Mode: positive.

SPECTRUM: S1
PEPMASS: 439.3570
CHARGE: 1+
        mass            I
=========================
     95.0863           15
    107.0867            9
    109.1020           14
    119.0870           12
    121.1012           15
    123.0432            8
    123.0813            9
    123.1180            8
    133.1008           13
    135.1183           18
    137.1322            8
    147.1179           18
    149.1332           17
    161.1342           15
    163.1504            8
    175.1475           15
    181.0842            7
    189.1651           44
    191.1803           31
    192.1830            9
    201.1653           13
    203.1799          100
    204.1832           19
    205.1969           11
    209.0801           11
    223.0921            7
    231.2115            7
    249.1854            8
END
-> Ion formula C30H47O2+; adduct and structure open. Likely class: Prenol lipids. tR 8.3 min.
Peak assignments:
249.1854 C16H25O2+
231.2115 C17H27+
205.1969 C15H25+
203.1799 C15H23+
201.1653 C15H21+
191.1803 C14H23+
189.1651 C14H21+
161.1342 C12H17+
149.1332 C11H17+
147.1179 C11H15+
137.1322 C10H17+
135.1183 C10H15+
133.1008 C10H13+
123.1180 C9H15+
119.0870 C9H11+
109.1020 C8H13+
107.0867 C8H11+
95.0863 C7H11+

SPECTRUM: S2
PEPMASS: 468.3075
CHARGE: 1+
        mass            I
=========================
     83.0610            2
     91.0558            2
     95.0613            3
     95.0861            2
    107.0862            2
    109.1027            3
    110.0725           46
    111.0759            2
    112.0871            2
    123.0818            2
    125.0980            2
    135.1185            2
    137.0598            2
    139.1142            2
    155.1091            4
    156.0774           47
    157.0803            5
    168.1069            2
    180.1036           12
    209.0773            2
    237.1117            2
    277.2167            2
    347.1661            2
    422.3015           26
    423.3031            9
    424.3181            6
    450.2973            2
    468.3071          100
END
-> Likely formula C24H41N3O6 ([M+H]+, ion C24H42N3O6+). tR 4.6 min.
Peak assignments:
468.3071 C24H42N3O6+ (precursor)
424.3181 C23H42N3O4+
422.3015 C23H40N3O4+
277.2167 C18H29O2+
180.1036 C10H14NO2+
156.0774 C6H10N3O2+
125.0980 C8H13O+
112.0871 C5H10N3+
110.0725 C5H8N3+
109.1027 C8H13+
95.0613 C5H7N2+

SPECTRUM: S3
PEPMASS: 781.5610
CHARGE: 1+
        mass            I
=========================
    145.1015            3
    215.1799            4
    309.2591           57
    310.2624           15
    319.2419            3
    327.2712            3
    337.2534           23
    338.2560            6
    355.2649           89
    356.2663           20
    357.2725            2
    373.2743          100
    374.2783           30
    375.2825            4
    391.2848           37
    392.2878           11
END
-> Ion formula C48H77O8+; adduct and structure open. Likely class: Steroids and steroid derivatives. tR 6.2 min.
Peak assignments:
391.2848 C24H39O4+
373.2743 C24H37O3+
355.2649 C24H35O2+
337.2534 C24H33O+
309.2591 C23H33+

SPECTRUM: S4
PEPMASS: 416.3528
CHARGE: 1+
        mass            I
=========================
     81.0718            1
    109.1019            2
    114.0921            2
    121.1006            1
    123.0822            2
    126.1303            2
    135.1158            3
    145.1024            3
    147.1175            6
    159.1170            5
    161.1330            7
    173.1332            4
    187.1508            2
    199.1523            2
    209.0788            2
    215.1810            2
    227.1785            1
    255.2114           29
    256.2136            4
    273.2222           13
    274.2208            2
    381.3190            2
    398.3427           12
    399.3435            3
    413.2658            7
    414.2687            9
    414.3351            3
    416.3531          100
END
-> Level 3: C27H45NO2 | [M+H]+ | Tomatidine or isomer | CC1CCC2(NC1)OC1CC3C4CCC5CC(O)CCC5(C)C4CCC3(C)C1C2C. (Lipids and lipid-like molecules / Steroids and steroid derivatives). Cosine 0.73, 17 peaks. tR 6.2 min.
Peak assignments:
416.3531 C27H46NO2+ (precursor)
398.3427 C27H44NO+
273.2222 C19H29O+
255.2114 C19H27+
215.1810 C16H23+
173.1332 C13H17+
161.1330 C12H17+
159.1170 C12H15+
147.1175 C11H15+
145.1024 C11H13+

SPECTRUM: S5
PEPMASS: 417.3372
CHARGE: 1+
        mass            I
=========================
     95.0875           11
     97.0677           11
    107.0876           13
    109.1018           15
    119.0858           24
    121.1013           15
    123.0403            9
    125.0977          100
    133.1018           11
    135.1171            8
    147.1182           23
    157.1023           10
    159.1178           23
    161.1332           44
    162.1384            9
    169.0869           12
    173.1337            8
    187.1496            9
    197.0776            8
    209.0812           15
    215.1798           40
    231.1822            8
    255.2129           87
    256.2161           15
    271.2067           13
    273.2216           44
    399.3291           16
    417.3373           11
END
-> Ion formula C27H45O3+; adduct and structure open. tR 6.4 min.
Peak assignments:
417.3373 C27H45O3+ (precursor)
399.3291 C27H43O2+
273.2216 C19H29O+
271.2067 C19H27O+
255.2129 C19H27+
215.1798 C16H23+
187.1496 C14H19+
173.1337 C13H17+
169.0869 C9H13O3+
161.1332 C12H17+
159.1178 C12H15+
157.1023 C12H13+
147.1182 C11H15+
135.1171 C10H15+
133.1018 C10H13+
125.0977 C8H13O+
119.0858 C9H11+
109.1018 C8H13+

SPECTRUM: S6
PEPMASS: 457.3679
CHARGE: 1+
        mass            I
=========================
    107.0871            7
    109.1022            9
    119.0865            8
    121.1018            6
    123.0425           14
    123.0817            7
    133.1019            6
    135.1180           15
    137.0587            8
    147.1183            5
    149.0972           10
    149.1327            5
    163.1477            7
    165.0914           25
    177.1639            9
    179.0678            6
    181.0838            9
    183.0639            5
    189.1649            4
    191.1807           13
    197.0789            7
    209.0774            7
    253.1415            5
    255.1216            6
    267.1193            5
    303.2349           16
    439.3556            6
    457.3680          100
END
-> Ion formula C30H49O3+; adduct and structure open. tR 7.6 min.
Peak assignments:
457.3680 C30H49O3+ (precursor)
303.2349 C20H31O2+
191.1807 C14H23+
189.1649 C14H21+
177.1639 C13H21+
165.0914 C10H13O2+
149.1327 C11H17+
149.0972 C10H13O+
147.1183 C11H15+
135.1180 C10H15+
133.1019 C10H13+
119.0865 C9H11+
109.1022 C8H13+
107.0871 C8H11+

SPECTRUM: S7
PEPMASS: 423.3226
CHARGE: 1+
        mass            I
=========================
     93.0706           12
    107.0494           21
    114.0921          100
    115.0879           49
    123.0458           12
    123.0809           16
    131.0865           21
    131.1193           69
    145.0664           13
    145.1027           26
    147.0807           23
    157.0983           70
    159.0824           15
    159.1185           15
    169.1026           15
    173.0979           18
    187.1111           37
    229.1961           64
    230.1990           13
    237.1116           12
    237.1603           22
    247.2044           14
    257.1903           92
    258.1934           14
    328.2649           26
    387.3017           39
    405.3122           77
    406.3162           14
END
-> Likely formula C24H42N2O4 ([M+H]+, ion C24H43N2O4+). tR 5.6 min.
Peak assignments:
405.3122 C24H41N2O3+
387.3017 C24H39N2O2+
328.2649 C22H34NO+
247.2044 C12H27N2O3+
237.1603 C13H21N2O2+
229.1961 C17H25+
173.0979 C12H13O+
169.1026 C13H13+
159.1185 C12H15+
159.0824 C11H11O+
157.0983 C7H13N2O2+
147.0807 C10H11O+
145.1027 C11H13+
145.0664 C10H9O+
131.1193 C6H15N2O+
131.0865 C10H11+
115.0879 C5H11N2O+
114.0921 C6H12NO+
107.0494 C7H7O+
93.0706 C7H9+

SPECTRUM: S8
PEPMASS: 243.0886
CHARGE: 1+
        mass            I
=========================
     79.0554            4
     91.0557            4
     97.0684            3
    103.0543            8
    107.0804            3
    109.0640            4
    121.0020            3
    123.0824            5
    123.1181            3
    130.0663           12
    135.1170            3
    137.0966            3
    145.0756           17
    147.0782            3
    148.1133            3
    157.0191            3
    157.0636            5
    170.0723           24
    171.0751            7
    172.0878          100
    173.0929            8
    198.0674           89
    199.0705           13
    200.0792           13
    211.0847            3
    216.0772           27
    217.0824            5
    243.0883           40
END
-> Neutral formula C12H10N4O2 ([M+H]+); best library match lumichrome, SMILES Cc1cc2nc3[nH]c(=O)[nH]c(=O)c3nc2cc1C. Regioisomers cannot be ruled out by MS2. Belongs to Pteridines and derivatives. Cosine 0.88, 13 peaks. tR 4.0 min.
Peak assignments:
243.0883 C12H11N4O2+ (precursor)
216.0772 C11H10N3O2+
198.0674 C11H8N3O+
172.0878 C10H10N3+
170.0723 C10H8N3+
130.0663 C9H8N+
103.0543 C8H7+
91.0557 C7H7+

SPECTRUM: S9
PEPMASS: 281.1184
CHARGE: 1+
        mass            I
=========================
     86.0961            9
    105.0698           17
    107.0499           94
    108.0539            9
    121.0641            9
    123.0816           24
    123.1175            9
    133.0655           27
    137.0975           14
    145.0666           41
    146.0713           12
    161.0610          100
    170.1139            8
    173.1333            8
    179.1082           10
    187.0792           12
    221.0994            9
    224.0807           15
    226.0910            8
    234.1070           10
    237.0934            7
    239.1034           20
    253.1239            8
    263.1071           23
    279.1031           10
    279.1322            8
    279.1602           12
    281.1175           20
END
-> Ion formula C18H17O3+; adduct and structure open. tR 4.0 min.
Peak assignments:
281.1175 C18H17O3+ (precursor)
263.1071 C18H15O2+
253.1239 C17H17O2+
237.0934 C16H13O2+
234.1070 C17H14O+•
161.0610 C10H9O2+
145.0666 C10H9O+
133.0655 C9H9O+
107.0499 C7H7O+
105.0698 C8H9+

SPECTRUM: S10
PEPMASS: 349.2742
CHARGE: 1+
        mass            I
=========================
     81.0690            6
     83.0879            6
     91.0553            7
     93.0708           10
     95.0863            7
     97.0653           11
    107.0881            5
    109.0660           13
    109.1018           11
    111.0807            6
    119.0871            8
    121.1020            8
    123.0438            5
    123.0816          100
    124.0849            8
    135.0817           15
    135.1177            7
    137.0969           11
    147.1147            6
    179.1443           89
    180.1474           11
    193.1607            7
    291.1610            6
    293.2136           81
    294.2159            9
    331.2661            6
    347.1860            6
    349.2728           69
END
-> Ion formula C22H37O3+; adduct and structure open. tR 7.7 min.
Peak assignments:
349.2728 C22H37O3+ (precursor)
331.2661 C22H35O2+
293.2136 C18H29O3+
193.1607 C13H21O+
179.1443 C12H19O+
137.0969 C9H13O+
135.1177 C10H15+
135.0817 C9H11O+
119.0871 C9H11+
111.0807 C7H11O+
109.1018 C8H13+
109.0660 C7H9O+
97.0653 C6H9O+
95.0863 C7H11+
93.0708 C7H9+
91.0553 C7H7+

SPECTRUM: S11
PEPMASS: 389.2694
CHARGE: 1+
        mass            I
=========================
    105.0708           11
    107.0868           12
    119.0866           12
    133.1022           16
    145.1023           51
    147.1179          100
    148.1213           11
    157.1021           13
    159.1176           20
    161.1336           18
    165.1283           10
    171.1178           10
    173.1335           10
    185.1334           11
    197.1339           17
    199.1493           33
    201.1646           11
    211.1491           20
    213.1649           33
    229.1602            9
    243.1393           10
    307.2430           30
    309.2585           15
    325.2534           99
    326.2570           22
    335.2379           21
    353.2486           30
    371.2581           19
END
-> Ion formula C24H37O4+; adduct and structure open. Likely class: Steroids and steroid derivatives. tR 6.2 min.
Peak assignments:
371.2581 C24H35O3+
353.2486 C24H33O2+
335.2379 C24H31O+
325.2534 C23H33O+
309.2585 C23H33+
307.2430 C23H31+
243.1393 C16H19O2+
229.1602 C16H21O+
213.1649 C16H21+
211.1491 C16H19+
201.1646 C15H21+
199.1493 C15H19+
197.1339 C15H17+
185.1334 C14H17+
173.1335 C13H17+
171.1178 C13H15+
165.1283 C11H17O+
161.1336 C12H17+
159.1176 C12H15+
157.1021 C12H13+
147.1179 C11H15+
145.1023 C11H13+
133.1022 C10H13+
119.0866 C9H11+
107.0868 C8H11+
105.0708 C8H9+

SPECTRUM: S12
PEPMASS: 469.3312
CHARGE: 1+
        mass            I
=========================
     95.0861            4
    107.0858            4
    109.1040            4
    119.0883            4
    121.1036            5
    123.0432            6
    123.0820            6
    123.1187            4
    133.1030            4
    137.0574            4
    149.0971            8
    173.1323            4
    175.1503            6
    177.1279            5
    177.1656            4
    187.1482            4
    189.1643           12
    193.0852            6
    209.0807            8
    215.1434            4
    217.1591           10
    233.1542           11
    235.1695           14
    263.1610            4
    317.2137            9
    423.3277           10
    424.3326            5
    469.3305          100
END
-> Ion formula C30H45O4+; adduct and structure open. tR 7.6 min.
Peak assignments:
469.3305 C30H45O4+ (precursor)
423.3277 C29H43O2+
317.2137 C20H29O3+
235.1695 C15H23O2+
233.1542 C15H21O2+
217.1591 C15H21O+
215.1434 C15H19O+
189.1643 C14H21+
187.1482 C14H19+
177.1656 C13H21+
177.1279 C12H17O+
175.1503 C13H19+
173.1323 C13H17+
149.0971 C10H13O+
133.1030 C10H13+
123.1187 C9H15+
107.0858 C8H11+
95.0861 C7H11+

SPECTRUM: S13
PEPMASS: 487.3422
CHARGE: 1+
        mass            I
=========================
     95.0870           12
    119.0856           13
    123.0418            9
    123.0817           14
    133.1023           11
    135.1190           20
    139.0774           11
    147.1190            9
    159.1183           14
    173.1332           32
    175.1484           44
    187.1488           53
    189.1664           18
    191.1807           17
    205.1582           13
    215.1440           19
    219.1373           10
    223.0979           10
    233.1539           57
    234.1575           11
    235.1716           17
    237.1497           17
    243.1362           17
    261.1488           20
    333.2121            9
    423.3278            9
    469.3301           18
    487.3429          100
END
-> Likely formula C30H46O5 ([M+H]+, ion C30H47O5+). Likely class: Prenol lipids. tR 6.4 min.
Peak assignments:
487.3429 C30H47O5+ (precursor)
423.3278 C29H43O2+
261.1488 C16H21O3+
237.1497 C14H21O3+
235.1716 C15H23O2+
233.1539 C15H21O2+
223.0979 C12H15O4+
215.1440 C15H19O+
191.1807 C14H23+
189.1664 C14H21+
187.1488 C14H19+
175.1484 C13H19+
173.1332 C13H17+
159.1183 C12H15+
139.0774 C8H11O2+
133.1023 C10H13+
119.0856 C9H11+
95.0870 C7H11+

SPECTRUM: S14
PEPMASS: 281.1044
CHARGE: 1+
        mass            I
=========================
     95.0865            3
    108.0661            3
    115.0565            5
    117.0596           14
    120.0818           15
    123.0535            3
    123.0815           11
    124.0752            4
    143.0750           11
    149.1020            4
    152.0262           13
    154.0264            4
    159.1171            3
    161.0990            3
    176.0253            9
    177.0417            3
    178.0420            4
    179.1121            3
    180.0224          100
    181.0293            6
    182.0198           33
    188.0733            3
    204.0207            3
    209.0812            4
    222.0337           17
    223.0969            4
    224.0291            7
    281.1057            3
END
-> Ion formula C14H18ClN2O2+; adduct and structure open. Likely class: Carboxylic acids and derivatives. tR 3.5 min.
Peak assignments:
281.1057 C14H18ClN2O2+ (precursor)
222.0337 C11H9ClNO2+
180.0224 C9H7ClNO+
178.0420 C10H9ClN+
152.0262 C8H7ClN+
143.0750 C10H9N+•
120.0818 C8H10N+

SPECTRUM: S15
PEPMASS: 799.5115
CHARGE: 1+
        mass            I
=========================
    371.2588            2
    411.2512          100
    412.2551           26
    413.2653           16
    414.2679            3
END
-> Ion formula C48H72NaO8+; adduct and structure open. Likely class: Steroids and steroid derivatives. tR 6.2 min.
Peak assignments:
411.2512 C24H36NaO4+

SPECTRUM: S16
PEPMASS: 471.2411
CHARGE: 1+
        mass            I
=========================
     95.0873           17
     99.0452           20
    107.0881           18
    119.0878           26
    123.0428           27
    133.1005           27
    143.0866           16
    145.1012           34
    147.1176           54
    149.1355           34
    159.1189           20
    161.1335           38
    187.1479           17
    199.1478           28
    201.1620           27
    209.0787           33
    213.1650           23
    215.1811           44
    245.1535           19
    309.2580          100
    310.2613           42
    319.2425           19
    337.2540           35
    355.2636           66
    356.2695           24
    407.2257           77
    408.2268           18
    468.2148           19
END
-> Ion formula C24H39O7S+; adduct and structure open. Likely class: Steroids and steroid derivatives. tR 5.2 min.
Possible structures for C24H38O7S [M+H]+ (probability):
CC(CCC(=O)O)C1CCC2C3CCC4CC(OS(=O)(=O)O)CCC4(C)C3CC(=O)C12C (in silico), p=13%
not listed, p=87%
Peak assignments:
407.2257 C23H35O4S+
309.2580 C23H33+
245.1535 C16H21O2+
215.1811 C16H23+
213.1650 C16H21+
199.1478 C15H19+
187.1479 C14H19+
161.1335 C12H17+
159.1189 C12H15+
147.1176 C11H15+
145.1012 C11H13+
143.0866 C11H11+
99.0452 C5H7O2+
95.0873 C7H11+

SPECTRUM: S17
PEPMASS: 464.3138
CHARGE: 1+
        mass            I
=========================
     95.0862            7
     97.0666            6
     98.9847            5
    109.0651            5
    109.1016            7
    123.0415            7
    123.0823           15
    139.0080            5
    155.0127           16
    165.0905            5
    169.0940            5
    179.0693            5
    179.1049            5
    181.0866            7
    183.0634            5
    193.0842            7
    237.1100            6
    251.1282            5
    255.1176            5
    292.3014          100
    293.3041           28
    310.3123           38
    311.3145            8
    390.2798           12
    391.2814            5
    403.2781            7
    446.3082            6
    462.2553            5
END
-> Likely formula C23H46NO6P ([M+H]+, ion C23H47NO6P+). Likely class: Glycerophospholipids. tR 7.3 min.
Possible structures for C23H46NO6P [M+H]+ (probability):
CCCCCC=CCC=CCCCCCCCCNCCOP(=O)(O)OCC(O)CO (in silico), p=14%
not listed, p=86%
Peak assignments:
446.3082 C23H45NO5P+
390.2798 C20H41NO4P+
310.3123 C20H40NO+
292.3014 C20H38N+
181.0866 C10H13O3+
109.1016 C8H13+
109.0651 C7H9O+
98.9847 H4O4P+
95.0862 C7H11+

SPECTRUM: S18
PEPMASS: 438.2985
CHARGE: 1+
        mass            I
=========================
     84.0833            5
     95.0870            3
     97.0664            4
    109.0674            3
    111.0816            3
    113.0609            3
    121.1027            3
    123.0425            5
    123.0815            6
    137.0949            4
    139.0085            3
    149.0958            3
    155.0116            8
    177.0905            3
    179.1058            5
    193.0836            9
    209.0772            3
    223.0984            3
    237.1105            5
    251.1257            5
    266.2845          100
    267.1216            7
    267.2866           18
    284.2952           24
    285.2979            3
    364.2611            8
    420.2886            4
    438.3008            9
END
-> Likely formula C21H44NO6P ([M+H]+, ion C21H45NO6P+). Likely class: Glycerophospholipids. tR 7.1 min.
Peak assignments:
438.3008 C21H45NO6P+ (precursor)
364.2611 C18H39NO4P+
284.2952 C18H38NO+
266.2845 C18H36N+
155.0116 C3H8O5P+
97.0664 C6H9O+

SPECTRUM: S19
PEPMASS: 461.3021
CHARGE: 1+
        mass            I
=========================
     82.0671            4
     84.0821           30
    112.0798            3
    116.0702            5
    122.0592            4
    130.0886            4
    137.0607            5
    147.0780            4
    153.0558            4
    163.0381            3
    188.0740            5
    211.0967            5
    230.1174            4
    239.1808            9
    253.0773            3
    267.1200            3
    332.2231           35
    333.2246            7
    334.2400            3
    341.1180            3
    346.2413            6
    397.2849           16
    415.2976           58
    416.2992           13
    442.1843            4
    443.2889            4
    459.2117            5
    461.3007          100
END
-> Ion formula probably C26H41N2O5+. tR 3.8 min.
Peak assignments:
461.3007 C26H41N2O5+ (precursor)
415.2976 C25H39N2O3+
346.2413 C21H32NO3+
334.2400 C20H32NO3+
332.2231 C20H30NO3+
239.1808 C18H23+
230.1174 C14H16NO2+
211.0967 C11H15O4+
153.0558 C8H9O3+
147.0780 C5H11N2O3+
116.0702 C5H10NO2+
84.0821 C5H10N+

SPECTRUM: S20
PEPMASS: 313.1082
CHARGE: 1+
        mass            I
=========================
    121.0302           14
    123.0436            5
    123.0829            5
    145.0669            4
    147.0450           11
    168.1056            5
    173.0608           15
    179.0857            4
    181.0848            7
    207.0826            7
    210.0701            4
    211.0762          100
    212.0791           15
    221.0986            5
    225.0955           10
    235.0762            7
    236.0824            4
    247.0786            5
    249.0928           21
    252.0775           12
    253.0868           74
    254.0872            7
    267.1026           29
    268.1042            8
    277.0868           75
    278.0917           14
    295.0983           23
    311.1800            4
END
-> Likely formula C18H16O5 ([M+H]+, ion C18H17O5+). tR 3.9 min.
Possible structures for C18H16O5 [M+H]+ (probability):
O=C1CCc2ccc(O)c(c2)Oc2cccc(c2)C2OC2CO1, p=7%
Combretastatin D-1, O=C1CCc2ccc(O)c(c2)Oc2ccc(cc2)C2OC2CO1, p=3%
not listed, p=90%
Peak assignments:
295.0983 C18H15O4+
277.0868 C18H13O3+
267.1026 C17H15O3+
253.0868 C16H13O3+
249.0928 C17H13O2+
247.0786 C17H11O2+
235.0762 C16H11O2+
221.0986 C16H13O+
211.0762 C14H11O2+
207.0826 C15H11O+
173.0608 C11H9O2+
147.0450 C9H7O2+
121.0302 C7H5O2+

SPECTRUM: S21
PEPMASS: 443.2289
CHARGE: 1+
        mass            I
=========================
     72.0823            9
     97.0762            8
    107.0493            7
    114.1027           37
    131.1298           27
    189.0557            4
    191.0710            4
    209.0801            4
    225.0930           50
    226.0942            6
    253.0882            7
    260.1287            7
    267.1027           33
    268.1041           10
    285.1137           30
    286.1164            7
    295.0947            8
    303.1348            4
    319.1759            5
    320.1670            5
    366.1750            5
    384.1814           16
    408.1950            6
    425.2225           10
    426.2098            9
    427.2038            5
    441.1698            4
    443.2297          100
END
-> Likely formula C23H30N4O5 ([M+H]+, ion C23H31N4O5+). tR 3.9 min.
Peak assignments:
443.2297 C23H31N4O5+ (precursor)
425.2225 C23H29N4O4+
408.1950 C23H26N3O4+
384.1814 C22H26NO5+
320.1670 C21H22NO2+
319.1759 C16H23N4O3+
303.1348 C16H19N2O4+
295.0947 C16H13N3O3+•
285.1137 C17H17O4+
267.1027 C17H15O3+
260.1287 C15H18NO3+
253.0882 C16H13O3+
225.0930 C15H13O2+
191.0710 C11H11O3+
189.0557 C11H9O3+
131.1298 C5H15N4+
114.1027 C5H12N3+
107.0493 C7H7O+
97.0762 C5H9N2+
72.0823 C4H10N+

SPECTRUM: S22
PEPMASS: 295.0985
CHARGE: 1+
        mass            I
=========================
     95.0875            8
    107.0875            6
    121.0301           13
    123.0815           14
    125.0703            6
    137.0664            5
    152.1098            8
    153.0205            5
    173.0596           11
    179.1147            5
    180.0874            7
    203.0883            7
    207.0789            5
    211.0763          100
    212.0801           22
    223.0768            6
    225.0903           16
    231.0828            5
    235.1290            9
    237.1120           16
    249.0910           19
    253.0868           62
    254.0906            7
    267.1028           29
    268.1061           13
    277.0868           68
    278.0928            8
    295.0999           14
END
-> Ion formula C18H15O4+; adduct and structure open. tR 3.9 min.
Peak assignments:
295.0999 C18H15O4+ (precursor)
277.0868 C18H13O3+
267.1028 C17H15O3+
253.0868 C16H13O3+
249.0910 C17H13O2+
231.0828 C17H11O+
223.0768 C15H11O2+
211.0763 C14H11O2+
203.0883 C16H11+
173.0596 C11H9O2+
121.0301 C7H5O2+

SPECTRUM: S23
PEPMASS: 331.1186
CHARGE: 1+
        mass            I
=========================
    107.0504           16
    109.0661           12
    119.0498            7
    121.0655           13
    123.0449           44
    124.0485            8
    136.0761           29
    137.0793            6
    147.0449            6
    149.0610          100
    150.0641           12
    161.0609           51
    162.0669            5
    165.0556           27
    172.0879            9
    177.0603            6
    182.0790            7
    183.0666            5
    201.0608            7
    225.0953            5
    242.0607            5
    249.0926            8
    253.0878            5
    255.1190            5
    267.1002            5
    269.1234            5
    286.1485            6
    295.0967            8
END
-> Likely formula C18H18O6 ([M+H]+, ion C18H19O6+). tR 3.7 min.
Peak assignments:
295.0967 C18H15O4+
253.0878 C16H13O3+
249.0926 C17H13O2+
183.0666 C9H11O4+
165.0556 C9H9O3+
161.0609 C10H9O2+
149.0610 C9H9O2+
147.0449 C9H7O2+
121.0655 C8H9O+
119.0498 C8H7O+
109.0661 C7H9O+
107.0504 C7H7O+

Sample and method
Source given for the study: Homo sapiens
Instrument: maXis
Preparation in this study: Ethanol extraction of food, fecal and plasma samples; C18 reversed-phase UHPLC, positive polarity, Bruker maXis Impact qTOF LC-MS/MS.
Extract: ethanol
Method: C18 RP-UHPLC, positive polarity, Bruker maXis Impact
Study: CIAO C18-LC-MS/MS Positive Polarity
